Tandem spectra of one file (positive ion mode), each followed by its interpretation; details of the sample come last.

{"spectrumId": 1, "pepmass": 392.2231, "precursorCharge": "1+", "x": [392.2275,279.1367,247.1452,227.1752,219.1494,215.1426,199.1807,167.0564,167.0342,166.0533,150.0268,149.0235,136.0759,130.0502,120.0809,116.0712,110.0714,102.0552,86.0965,84.0808,84.0454,75.0266,74.0239,72.0811,71.0859,70.0654,57.0704,56.0499], "relInt": [4,15,7,6,16,9,23,6,9,100,14,86,6,5,32,5,6,6,85,6,5,11,19,17,14,12,9,6], "ion": ["","C11H23N2O4S+","C14H19N2O2+","C12H23N2O2+","","C15H19O+","C11H23N2O+","","C8H7O4+","C5H12NO3S+","","C8H5O3+","C8H10NO+","C5H8NO3+","C8H10N+","C5H10NO2+","C5H8N3+","C4H8NO2+","C5H12N+","C5H10N+","C4H6NO+","C3H7S+","C2H4NO2+","C4H10N+","C5H11+","C4H8N+","C4H9+","C3H6N+"]}
Interpretation: Likely formula C17H33N3O5S ([M+H]+, ion C17H34N3O5S+). Estimated probability 0.94. RT 1.6 min.

{"spectrumId": 2, "pepmass": 189.1236, "precursorCharge": "1+", "x": [189.1236,144.1132,144.1019,143.1180,130.0865,130.0501,126.0915,119.0898,118.0863,102.0550,101.0598,84.0809,84.0445,73.0843,72.0810,55.0547], "relInt": [7,4,9,19,9,17,17,4,64,4,4,15,6,5,100,4], "ion": ["precursor","","C7H14NO2+","C7H15N2O+","C6H12NO2+","","","","C5H12NO2+","","C5H9O2+","C5H10N+","C4H6NO+","","C4H10N+","C4H7+"]}
Interpretation: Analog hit: Gly-Val | CC(C)C(NC(=O)CN)C(=O)O | [M+H]+ | delta +14.0157 | +CH2. Formula C8H16N2O3, [M+H]+. The link is tentative. RT 0.4 min.

{"spectrumId": 3, "pepmass": 551.2435, "precursorCharge": "1+", "x": [551.2443,489.2527,450.2049,447.2334,378.9804,308.1457,307.1422,264.0981,240.2790,236.1044,235.9893,204.0881,138.0562,126.0559,126.0477,116.0716,86.8895,86.0973,70.0660,60.0453], "relInt": [100,28,24,5,5,7,20,7,5,31,5,6,9,16,5,10,5,20,21,4], "ion": ["precursor","","","","","","","","","","","C9H10N5O+","","C6H8NO2+","","C5H10NO2+","","C5H12N+","C4H8N+","C2H6NO+"]}
Interpretation: Likely formula C22H36N6O9 ([M+Na]+, ion C22H36N6NaO9+). Class: Polypeptides. This ion alone may not settle the call. Estimated probability 0.90. RT 1.1 min.

{"spectrumId": 4, "pepmass": 361.1716, "precursorCharge": "1+", "x": [245.0804,217.0818,215.1391,201.1263,200.1397,197.1289,196.1447,193.0821,187.1443,183.1130,181.0607,173.1286,171.1127,147.0765,143.1181,130.0501,129.1024,120.0657,118.0864,102.0550,88.0393,86.0965,84.0809,84.0445,74.0603,72.0810,70.0654,60.0448], "relInt": [12,21,16,16,39,19,12,17,34,15,16,19,12,19,36,15,19,26,31,26,14,100,17,29,15,49,21,14], "ion": ["C12H11N3O3+•","C8H13N2O5+","C10H19N2O3+","C12H15N3+•","C9H18N3O2+","C10H17N2O2+","C10H18N3O+","C6H13N2O5+","C9H19N2O2+","C9H15N2O2+","C8H9N2O3+","C8H17N2O2+","C8H15N2O2+","C5H11N2O3+","C7H15N2O+","C5H8NO3+","C6H13N2O+","C4H10NO3+","C5H12NO2+","C4H8NO2+","C3H6NO2+","C5H12N+","C5H10N+","C4H6NO+","C3H8NO+","C4H10N+","C4H8N+","C2H6NO+"]}
Interpretation: Likely formula C14H24N4O7 ([M+H]+, ion C14H25N4O7+). Estimated probability 0.92. RT 0.6 min.

{"spectrumId": 5, "pepmass": 227.1022, "precursorCharge": "1+", "x": [227.1026,209.0921,181.0972,117.0741,116.0707,86.0964,84.0445,70.0654], "relInt": [26,9,13,7,100,6,53,34], "ion": ["precursor","C10H13N2O3+","C9H13N2O2+","","C5H10NO2+","C5H12N+","C4H6NO+","C4H8N+ pyrrolinium (proline/pyrrolidine immonium)"]}
Interpretation: Putatively PyroGlu-Pro (C10H14N2O4, [M+H]+): O=C1CCC(C(=O)N2CCCC2C(=O)O)N1. Class: Organic acids and derivatives > Carboxylic acids and derivatives. RT 0.6 min.

{"spectrumId": 6, "pepmass": 529.2646, "precursorCharge": "1+", "x": [313.1496,243.1180,242.1134,218.1245,217.1184,214.1192,199.1103,187.1109,131.0816,114.0551,101.0710,86.0610,84.0444,70.0654], "relInt": [20,12,93,10,100,12,9,7,13,55,63,10,19,62], "ion": ["","","C10H16N3O4+","","","C9H16N3O3+","","C13H15O+","C5H11N2O2+","C5H8NO2+","C4H9N2O+","C4H8NO+","C4H6NO+","C4H8N+"]}
Interpretation: Likely formula C22H36N6O9 ([M+H]+, ion C22H37N6O9+). Estimated probability 0.96. RT 1.1 min.

{"spectrumId": 7, "pepmass": 213.1236, "precursorCharge": "1+", "x": [213.1235,116.0707,71.0687,70.0654], "relInt": [33,29,5,100], "ion": ["precursor","C5H10NO2+","","C4H8N+"]}
Interpretation: Composition C10H17N2O3+; not identified further. Class: Carboxylic acids and derivatives. Estimated probability 1.00. RT 0.4 min.

{"spectrumId": 8, "pepmass": 449.2249, "precursorCharge": "1+", "x": [312.1606,233.1535,231.1012,229.1581,217.0851,201.1241,199.0716,189.0897,173.1287,171.0764,126.0566,120.0656,116.0707,110.0725,102.0562,87.0998,86.0965,84.0452,74.0602,72.0811,70.0654], "relInt": [4,11,5,5,13,13,8,5,12,6,8,13,6,4,5,7,100,6,10,6,7], "ion": ["","C15H21O2+","C14H15O3+","C16H21O+","C13H13O3+","C9H17N2O3+","C8H11N2O4+","","C8H17N2O2+","C7H11N2O3+","","C4H10NO3+","C5H10NO2+","","","","C5H12N+","C4H6NO+","C3H8NO+","C4H10N+","C4H8N+"]}
Interpretation: Likely formula C18H32N4O9 ([M+H]+, ion C18H33N4O9+). Estimated probability 0.95. RT 0.8 min.
Possible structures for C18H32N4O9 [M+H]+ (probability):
- 0.09 CCC(C)C(NC(=O)C(CO)NC(=O)C(N)CCC(=O)O)C(=O)NC(C(=O)O)C(C)O (in silico)
- 0.03 CC(C)CC(NC(=O)C(CO)NC(=O)C(N)CCC(=O)O)C(=O)NC(C(=O)O)C(C)O (in silico)
- 0.88 none of these

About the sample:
Organism: Mus musculus
MS platform: Q-Exactive
Preparation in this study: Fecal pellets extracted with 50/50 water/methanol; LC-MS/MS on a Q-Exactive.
Genotype: LDLR knockout
Material: feces
Extract: 50/50 water/methanol
Cage: 12
Treatment: room air control
Time: collection 2
Setting: On counter
Latitude and longitude as deposited: 32.84 N, 117.26 W
Medium: high-fat diet
Dose: 4 weeks
Project: Mouse Fecal Metabolites
